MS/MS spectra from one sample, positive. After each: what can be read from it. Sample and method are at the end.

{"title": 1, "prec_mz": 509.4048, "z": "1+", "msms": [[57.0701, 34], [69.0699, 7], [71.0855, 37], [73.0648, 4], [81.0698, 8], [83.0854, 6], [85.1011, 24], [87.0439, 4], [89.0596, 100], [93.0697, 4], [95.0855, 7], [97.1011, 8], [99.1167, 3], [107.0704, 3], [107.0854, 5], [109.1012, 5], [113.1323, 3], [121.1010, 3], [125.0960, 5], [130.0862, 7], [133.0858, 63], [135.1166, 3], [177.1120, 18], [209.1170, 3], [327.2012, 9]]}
C27H57O8+; most likely C27H56O8 as [M+H]+. No structure assigned. Observed at 7.4 min.
Structure candidates for C27H56O8 [M+H]+, most likely first: CCCCCCCCCCCCCOCCOCCOCCOCCOCCOCCOCCO (0.30) | CC(C)CCCCCCCCCCOCCOCCOCCOCCOCCOCCOCCO (0.10) | other (0.60)
Peak formulas, by exact mass: 57.0701 C4H9+ | 69.0699 C5H9+ | 71.0855 C5H11+ | 81.0698 C6H9+ | 83.0854 C6H11+ | 85.1011 C6H13+ | 93.0697 C7H9+ | 95.0855 C7H11+ | 97.1011 C7H13+ | 107.0854 C8H11+ | 109.1012 C8H13+ | 327.2012 C14H31O8+

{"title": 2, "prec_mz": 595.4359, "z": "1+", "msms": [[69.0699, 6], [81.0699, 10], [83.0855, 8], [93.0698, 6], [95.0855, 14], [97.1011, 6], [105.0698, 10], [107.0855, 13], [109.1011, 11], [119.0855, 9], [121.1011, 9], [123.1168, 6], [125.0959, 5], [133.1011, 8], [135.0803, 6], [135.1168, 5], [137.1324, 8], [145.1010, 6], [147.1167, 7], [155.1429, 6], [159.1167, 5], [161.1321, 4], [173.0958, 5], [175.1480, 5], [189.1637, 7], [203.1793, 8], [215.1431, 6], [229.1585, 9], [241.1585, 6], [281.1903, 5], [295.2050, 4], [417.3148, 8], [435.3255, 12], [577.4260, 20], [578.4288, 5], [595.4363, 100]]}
Formula only (level 4): ion C38H59O5+; adduct uncertain. Observed at 7.4 min.
Peak formulas, by exact mass: 69.0699 C5H9+ | 81.0699 C6H9+ | 83.0855 C6H11+ | 93.0698 C7H9+ | 95.0855 C7H11+ | 97.1011 C7H13+ | 105.0698 C8H9+ | 107.0855 C8H11+ | 109.1011 C8H13+ | 119.0855 C9H11+ | 123.1168 C9H15+ | 133.1011 C10H13+ | 135.0803 C9H11O+ | 135.1168 C10H15+ | 137.1324 C10H17+ | 145.1010 C11H13+ | 147.1167 C11H15+ | 155.1429 C10H19O+ | 159.1167 C12H15+ | 161.1321 C12H17+ | 173.0958 C12H13O+ | 175.1480 C13H19+ | 189.1637 C14H21+ | 203.1793 C15H23+ | 215.1431 C15H19O+ | 229.1585 C16H21O+ | 241.1585 C17H21O+ | 281.1903 C20H25O+ | 295.2050 C21H27O+ | 417.3148 C30H41O+ | 435.3255 C30H43O2+ | 577.4260 C38H57O4+ loss of H2O | 595.4363 precursor

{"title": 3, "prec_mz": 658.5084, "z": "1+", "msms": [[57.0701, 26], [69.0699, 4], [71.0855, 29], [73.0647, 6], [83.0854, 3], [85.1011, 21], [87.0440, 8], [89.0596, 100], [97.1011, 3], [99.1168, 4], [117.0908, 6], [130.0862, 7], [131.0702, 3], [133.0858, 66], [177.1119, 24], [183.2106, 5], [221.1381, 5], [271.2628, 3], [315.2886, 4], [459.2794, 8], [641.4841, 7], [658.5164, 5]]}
The ion is C33H72NO11+. Observed at 7.5 min.
Peak formulas, by exact mass: 57.0701 C4H9+ | 71.0855 C5H11+ | 73.0647 C4H9O+ | 85.1011 C6H13+ | 87.0440 C4H7O2+ | 89.0596 C4H9O2+ | 117.0908 C6H13O2+ | 133.0858 C6H13O3+ | 177.1119 C8H17O4+ | 183.2106 C13H27+ | 221.1381 C10H21O5+ | 315.2886 C19H39O3+ | 459.2794 C20H43O11+ | 641.4841 C33H69O11+ loss of NH3 | 658.5164 precursor

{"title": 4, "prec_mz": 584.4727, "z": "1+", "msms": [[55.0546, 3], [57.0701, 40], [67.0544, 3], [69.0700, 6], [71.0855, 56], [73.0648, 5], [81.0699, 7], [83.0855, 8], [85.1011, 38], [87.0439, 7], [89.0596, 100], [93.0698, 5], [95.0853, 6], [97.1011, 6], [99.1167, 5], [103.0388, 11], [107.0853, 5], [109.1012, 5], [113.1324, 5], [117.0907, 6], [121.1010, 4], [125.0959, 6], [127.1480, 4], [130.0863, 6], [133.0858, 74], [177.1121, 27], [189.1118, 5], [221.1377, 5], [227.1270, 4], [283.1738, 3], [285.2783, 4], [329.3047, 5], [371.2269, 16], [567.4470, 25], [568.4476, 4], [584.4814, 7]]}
The ion is C30H66NO9+. Observed at 7.5 min.
Peak formulas, by exact mass: 57.0701 C4H9+ | 69.0700 C5H9+ | 71.0855 C5H11+ | 73.0648 C4H9O+ | 81.0699 C6H9+ | 83.0855 C6H11+ | 85.1011 C6H13+ | 87.0439 C4H7O2+ | 89.0596 C4H9O2+ | 93.0698 C7H9+ | 95.0853 C7H11+ | 97.1011 C7H13+ | 99.1167 C7H15+ | 103.0388 C4H7O3+ | 107.0853 C8H11+ | 109.1012 C8H13+ | 113.1324 C8H17+ | 117.0907 C6H13O2+ | 127.1480 C9H19+ | 133.0858 C6H13O3+ | 177.1121 C8H17O4+ | 189.1118 C9H17O4+ | 221.1377 C10H21O5+ | 227.1270 C12H19O4+ | 285.2783 C18H37O2+ | 371.2269 C16H35O9+ | 567.4470 C30H63O9+ loss of NH3

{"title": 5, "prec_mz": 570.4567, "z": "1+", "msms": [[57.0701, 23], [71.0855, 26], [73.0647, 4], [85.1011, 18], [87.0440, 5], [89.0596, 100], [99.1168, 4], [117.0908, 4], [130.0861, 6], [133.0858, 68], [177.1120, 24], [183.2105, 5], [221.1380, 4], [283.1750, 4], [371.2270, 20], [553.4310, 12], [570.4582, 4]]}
The ion is C29H64NO9+. Observed at 7.5 min.
Peak formulas, by exact mass: 57.0701 C4H9+ | 71.0855 C5H11+ | 85.1011 C6H13+ | 87.0440 C4H7O2+ | 89.0596 C4H9O2+ | 133.0858 C6H13O3+ | 177.1120 C8H17O4+ | 183.2105 C13H27+ | 221.1380 C10H21O5+ | 283.1750 C12H27O7+ | 371.2270 C16H35O9+ | 553.4310 C29H61O9+ loss of NH3 | 570.4582 precursor

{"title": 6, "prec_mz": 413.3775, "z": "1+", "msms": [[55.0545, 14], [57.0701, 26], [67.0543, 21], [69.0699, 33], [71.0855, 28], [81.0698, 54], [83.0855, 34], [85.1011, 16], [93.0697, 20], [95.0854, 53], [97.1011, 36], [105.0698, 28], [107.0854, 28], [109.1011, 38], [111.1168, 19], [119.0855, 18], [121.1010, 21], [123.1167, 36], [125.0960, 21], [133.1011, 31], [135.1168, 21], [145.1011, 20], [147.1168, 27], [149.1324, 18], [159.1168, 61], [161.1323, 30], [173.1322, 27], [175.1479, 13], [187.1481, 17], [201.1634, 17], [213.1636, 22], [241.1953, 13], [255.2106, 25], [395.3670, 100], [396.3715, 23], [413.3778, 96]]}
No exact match. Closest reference: 7alpha-Hydroxycholesterol, CC(C)CCCC(C)C1CCC2C3C(O)C=C4CC(O)CCC4(C)C3CCC12C ([M+H-H2O]+ 385.3465), shifted by +28.0313 (+C2H4). That gives C29H49O+. The scaffold is a hypothesis. Observed at 7.5 min.
Peak formulas, by exact mass: 55.0545 C4H7+ | 57.0701 C4H9+ | 67.0543 C5H7+ | 69.0699 C5H9+ | 71.0855 C5H11+ | 81.0698 C6H9+ | 83.0855 C6H11+ | 85.1011 C6H13+ | 93.0697 C7H9+ | 95.0854 C7H11+ | 97.1011 C7H13+ | 105.0698 C8H9+ | 107.0854 C8H11+ | 109.1011 C8H13+ | 111.1168 C8H15+ | 119.0855 C9H11+ | 123.1167 C9H15+ | 133.1011 C10H13+ | 135.1168 C10H15+ | 145.1011 C11H13+ | 147.1168 C11H15+ | 149.1324 C11H17+ | 159.1168 C12H15+ | 161.1323 C12H17+ | 173.1322 C13H17+ | 175.1479 C13H19+ | 187.1481 C14H19+ | 201.1634 C15H21+ | 213.1636 C16H21+ | 241.1953 C18H25+ | 255.2106 C19H27+ | 395.3670 C29H47+ loss of H2O | 413.3778 precursor

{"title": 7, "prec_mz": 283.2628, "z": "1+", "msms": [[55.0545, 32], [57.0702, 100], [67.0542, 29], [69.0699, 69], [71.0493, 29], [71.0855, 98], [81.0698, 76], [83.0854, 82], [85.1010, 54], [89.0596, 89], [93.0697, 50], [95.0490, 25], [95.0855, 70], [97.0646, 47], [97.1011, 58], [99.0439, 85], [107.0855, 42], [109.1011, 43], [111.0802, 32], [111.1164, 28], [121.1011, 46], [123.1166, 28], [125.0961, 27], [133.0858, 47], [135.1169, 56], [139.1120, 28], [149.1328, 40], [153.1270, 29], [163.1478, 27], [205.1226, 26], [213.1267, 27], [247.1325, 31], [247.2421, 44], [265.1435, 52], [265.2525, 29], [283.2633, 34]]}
The ion is C18H35O2+. May be an in-source fragment. Observed at 7.5 min.
Peak formulas, by exact mass: 55.0545 C4H7+ | 57.0702 C4H9+ | 67.0542 C5H7+ | 69.0699 C5H9+ | 71.0493 C4H7O+ | 71.0855 C5H11+ | 81.0698 C6H9+ | 83.0854 C6H11+ | 85.1010 C6H13+ | 93.0697 C7H9+ | 95.0490 C6H7O+ | 95.0855 C7H11+ | 97.0646 C6H9O+ | 97.1011 C7H13+ | 99.0439 C5H7O2+ | 107.0855 C8H11+ | 109.1011 C8H13+ | 111.0802 C7H11O+ | 111.1164 C8H15+ | 123.1166 C9H15+ | 135.1169 C10H15+ | 139.1120 C9H15O+ | 149.1328 C11H17+ | 153.1270 C10H17O+ | 247.2421 C18H31+ loss of 2 H2O | 265.2525 C18H33O+ loss of H2O | 283.2633 precursor

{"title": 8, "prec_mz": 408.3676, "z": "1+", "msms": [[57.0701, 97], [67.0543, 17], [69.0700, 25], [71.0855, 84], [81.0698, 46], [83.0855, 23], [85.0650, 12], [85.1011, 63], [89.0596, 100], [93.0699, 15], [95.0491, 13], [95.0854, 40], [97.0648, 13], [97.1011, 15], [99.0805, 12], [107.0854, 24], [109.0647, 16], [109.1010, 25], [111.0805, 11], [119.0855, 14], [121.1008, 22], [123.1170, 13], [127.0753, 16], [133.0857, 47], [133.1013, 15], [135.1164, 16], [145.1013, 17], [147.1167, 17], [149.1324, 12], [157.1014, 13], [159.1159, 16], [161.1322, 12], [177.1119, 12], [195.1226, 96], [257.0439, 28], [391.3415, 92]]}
C22H50NO5+; most likely C22H46O5 as [M+NH4]+. No structure assigned. Observed at 7.6 min.
Structure candidates for C22H46O5 [M+NH4]+, most likely first: 2-[2-[2-(2-tetradecoxyethoxy)ethoxy]ethoxy]ethanol, CCCCCCCCCCCCCCOCCOCCOCCOCCO (0.43) | other (0.57)
Peak formulas, by exact mass: 57.0701 C4H9+ | 67.0543 C5H7+ | 69.0700 C5H9+ | 71.0855 C5H11+ | 81.0698 C6H9+ | 83.0855 C6H11+ | 85.0650 C5H9O+ | 85.1011 C6H13+ | 93.0699 C7H9+ | 95.0491 C6H7O+ | 95.0854 C7H11+ | 97.0648 C6H9O+ | 97.1011 C7H13+ | 99.0805 C6H11O+ | 107.0854 C8H11+ | 109.0647 C7H9O+ | 109.1010 C8H13+ | 111.0805 C7H11O+ | 119.0855 C9H11+ | 123.1170 C9H15+ | 127.0753 C7H11O2+ | 133.1013 C10H13+ | 135.1164 C10H15+ | 145.1013 C11H13+ | 147.1167 C11H15+ | 149.1324 C11H17+ | 159.1159 C12H15+ | 161.1322 C12H17+ | 195.1226 C8H19O5+ | 391.3415 C22H47O5+ loss of NH3

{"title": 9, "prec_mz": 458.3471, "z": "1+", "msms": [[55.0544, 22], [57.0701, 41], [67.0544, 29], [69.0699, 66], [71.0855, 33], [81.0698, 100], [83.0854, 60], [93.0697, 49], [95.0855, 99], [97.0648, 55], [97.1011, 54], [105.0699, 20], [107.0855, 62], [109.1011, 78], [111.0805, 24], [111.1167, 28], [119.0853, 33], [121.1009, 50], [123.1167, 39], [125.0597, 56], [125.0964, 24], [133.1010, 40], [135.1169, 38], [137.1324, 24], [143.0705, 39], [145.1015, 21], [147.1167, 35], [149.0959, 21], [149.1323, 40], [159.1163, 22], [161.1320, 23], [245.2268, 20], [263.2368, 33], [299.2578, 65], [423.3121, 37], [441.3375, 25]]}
C25H48NO6+; most likely C25H44O6 as [M+NH4]+. No structure assigned. Observed at 7.6 min.
Peak formulas, by exact mass: 55.0544 C4H7+ | 57.0701 C4H9+ | 67.0544 C5H7+ | 69.0699 C5H9+ | 71.0855 C5H11+ | 81.0698 C6H9+ | 83.0854 C6H11+ | 93.0697 C7H9+ | 95.0855 C7H11+ | 97.0648 C6H9O+ | 97.1011 C7H13+ | 105.0699 C8H9+ | 107.0855 C8H11+ | 109.1011 C8H13+ | 111.0805 C7H11O+ | 111.1167 C8H15+ | 119.0853 C9H11+ | 123.1167 C9H15+ | 125.0597 C7H9O2+ | 133.1010 C10H13+ | 135.1169 C10H15+ | 137.1324 C10H17+ | 143.0705 C7H11O3+ | 145.1015 C11H13+ | 147.1167 C11H15+ | 149.0959 C10H13O+ | 149.1323 C11H17+ | 159.1163 C12H15+ | 161.1320 C12H17+ | 245.2268 C18H29+ | 263.2368 C18H31O+ | 299.2578 C18H35O3+

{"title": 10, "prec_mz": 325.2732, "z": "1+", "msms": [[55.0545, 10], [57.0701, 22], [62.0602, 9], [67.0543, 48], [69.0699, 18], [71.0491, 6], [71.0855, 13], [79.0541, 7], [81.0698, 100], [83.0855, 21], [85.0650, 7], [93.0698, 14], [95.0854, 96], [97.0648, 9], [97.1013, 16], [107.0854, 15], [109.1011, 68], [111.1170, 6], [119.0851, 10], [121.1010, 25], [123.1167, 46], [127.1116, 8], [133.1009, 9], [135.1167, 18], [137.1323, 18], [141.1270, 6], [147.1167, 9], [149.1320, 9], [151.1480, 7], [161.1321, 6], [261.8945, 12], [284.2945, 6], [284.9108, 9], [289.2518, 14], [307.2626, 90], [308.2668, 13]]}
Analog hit: FA 16:1 | [M+H-H2O]+ | delta +88.0524 | +C4H8O2. That gives C20H37O3+. Treat the relationship as a lead only. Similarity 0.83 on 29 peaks. Observed at 7.6 min.
Peak formulas, by exact mass: 55.0545 C4H7+ | 57.0701 C4H9+ | 67.0543 C5H7+ | 69.0699 C5H9+ | 71.0491 C4H7O+ | 71.0855 C5H11+ | 79.0541 C6H7+ | 81.0698 C6H9+ | 83.0855 C6H11+ | 85.0650 C5H9O+ | 93.0698 C7H9+ | 95.0854 C7H11+ | 97.0648 C6H9O+ | 97.1013 C7H13+ | 107.0854 C8H11+ | 109.1011 C8H13+ | 111.1170 C8H15+ | 119.0851 C9H11+ | 123.1167 C9H15+ | 133.1009 C10H13+ | 135.1167 C10H15+ | 137.1323 C10H17+ | 149.1320 C11H17+ | 307.2626 C20H35O2+ loss of H2O

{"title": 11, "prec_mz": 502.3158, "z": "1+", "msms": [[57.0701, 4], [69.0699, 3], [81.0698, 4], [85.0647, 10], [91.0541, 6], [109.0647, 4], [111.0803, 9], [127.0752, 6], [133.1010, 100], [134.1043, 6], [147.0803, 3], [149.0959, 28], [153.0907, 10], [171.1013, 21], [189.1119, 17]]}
C29H40O6, [M+NH4]+: C(C)CC1OC(c2ccc(CCC)cc2)OC2C(C(O)CO)OC(c3ccc(CCC)cc3)OC12 or an isomer (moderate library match). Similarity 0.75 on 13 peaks. Observed at 7.6 min.
Peak formulas, by exact mass: 85.0647 C5H9O+ | 91.0541 C7H7+ | 109.0647 C7H9O+ | 133.1010 C10H13+ | 147.0803 C10H11O+ | 149.0959 C10H13O+ | 153.0907 C9H13O2+ | 171.1013 C9H15O3+ | 189.1119 C9H17O4+

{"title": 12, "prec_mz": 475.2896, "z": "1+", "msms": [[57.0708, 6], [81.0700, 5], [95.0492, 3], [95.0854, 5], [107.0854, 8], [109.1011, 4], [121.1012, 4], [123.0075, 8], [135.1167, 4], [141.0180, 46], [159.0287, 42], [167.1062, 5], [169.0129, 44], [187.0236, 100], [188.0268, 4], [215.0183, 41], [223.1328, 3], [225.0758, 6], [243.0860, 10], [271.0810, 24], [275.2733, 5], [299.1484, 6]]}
C24H43O9+; most likely C24H42O9 as [M+H]+. No structure assigned. Observed at 7.7 min.
Peak formulas, by exact mass: 81.0700 C6H9+ | 95.0854 C7H11+ | 107.0854 C8H11+ | 109.1011 C8H13+ | 135.1167 C10H15+ | 141.0180 C6H5O4+ | 159.0287 C6H7O5+ | 167.1062 C10H15O2+ | 169.0129 C7H5O5+ | 187.0236 C7H7O6+ | 215.0183 C8H7O7+ | 225.0758 C11H13O5+ | 243.0860 C11H15O6+ | 275.2733 C20H35+ | 299.1484 C15H23O6+

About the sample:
MS platform: Q Exactive
Run type: blank
Method: C18 positive ESI Q Exactive Plus
Data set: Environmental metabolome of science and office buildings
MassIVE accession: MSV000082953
